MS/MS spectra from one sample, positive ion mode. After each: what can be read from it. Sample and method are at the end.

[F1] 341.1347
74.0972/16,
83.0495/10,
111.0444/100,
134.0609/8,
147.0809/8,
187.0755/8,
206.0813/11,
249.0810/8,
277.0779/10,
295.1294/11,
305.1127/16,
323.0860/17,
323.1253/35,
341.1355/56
Composition C15H21N2O7+; not identified further. This ion alone may not settle the call. (p = 0.91). It comes off at 1.1 min.
Fragment ions: 341.1355 = precursor; 323.1253 = C15H19N2O6+; 295.1294 = C14H19N2O5+; 206.0813 = C11H12NO3+; 187.0755 = C12H11O2+; 147.0809 = C10H11O+; 134.0609 = C8H8NO+; 111.0444 = C6H7O2+; 83.0495 = C5H7O+; 74.0972 = C4H12N+

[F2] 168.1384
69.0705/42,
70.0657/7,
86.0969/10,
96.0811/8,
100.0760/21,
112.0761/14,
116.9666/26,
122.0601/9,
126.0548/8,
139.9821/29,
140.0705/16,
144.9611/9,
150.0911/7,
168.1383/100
Composition C10H18NO+; not identified further. (p = 1.00). It comes off at 1.7 min.
Fragment ions: 168.1383 = precursor; 112.0761 = C6H10NO+; 100.0760 = C5H10NO+; 96.0811 = C6H10N+; 86.0969 = C5H12N+; 70.0657 = C4H8N+; 69.0705 = C5H9+

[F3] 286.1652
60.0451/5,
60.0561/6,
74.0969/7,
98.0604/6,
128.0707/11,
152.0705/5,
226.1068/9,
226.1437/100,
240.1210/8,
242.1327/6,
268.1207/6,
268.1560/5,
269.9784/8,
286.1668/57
Composition C14H24NO5+; not identified further. (p = 0.99). It comes off at 0.9 min.
Fragment ions: 286.1668 = precursor; 268.1560 = C14H22NO4+; 226.1437 = C12H20NO3+; 152.0705 = C8H10NO2+; 128.0707 = C6H10NO2+; 98.0604 = C5H8NO+; 74.0969 = C4H12N+; 60.0451 = C2H6NO+

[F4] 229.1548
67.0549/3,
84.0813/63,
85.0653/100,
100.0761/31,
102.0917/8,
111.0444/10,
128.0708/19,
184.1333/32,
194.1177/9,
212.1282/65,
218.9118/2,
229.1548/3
Composition C11H21N2O3+; not identified further. (p = 1.00). It comes off at 1.6 min.
Fragment ions: 229.1548 = precursor; 212.1282 = C11H18NO3+; 194.1177 = C11H16NO2+; 184.1333 = C10H18NO2+; 128.0708 = C6H10NO2+; 111.0444 = C6H7O2+; 102.0917 = C5H12NO+; 100.0761 = C5H10NO+; 85.0653 = C5H9O+; 84.0813 = C5H10N+

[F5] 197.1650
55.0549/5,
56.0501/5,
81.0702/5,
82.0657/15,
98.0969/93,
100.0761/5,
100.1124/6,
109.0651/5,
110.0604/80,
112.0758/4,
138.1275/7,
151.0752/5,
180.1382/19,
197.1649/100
Composition C11H21N2O+; not identified further. (p = 0.99). It comes off at 1.8 min.
Fragment ions: 197.1649 = precursor; 180.1382 = C11H18NO+; 138.1275 = C9H16N+; 112.0758 = C6H10NO+; 110.0604 = C6H8NO+; 109.0651 = C7H9O+; 100.1124 = C6H14N+; 100.0761 = C5H10NO+; 98.0969 = C6H12N+; 82.0657 = C5H8N+; 81.0702 = C6H9+; 56.0501 = C3H6N+; 55.0549 = C4H7+

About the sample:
Source given for the study: environmental samples
Instrument: Q Exactive HF
Preparation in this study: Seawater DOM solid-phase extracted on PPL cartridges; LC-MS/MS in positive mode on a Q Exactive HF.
Extract: PPL solid-phase extraction
Setting: incubation experiment E3
Material: seawater dissolved organic matter
Method: LC-MS/MS positive mode, Q Exactive HF
Project: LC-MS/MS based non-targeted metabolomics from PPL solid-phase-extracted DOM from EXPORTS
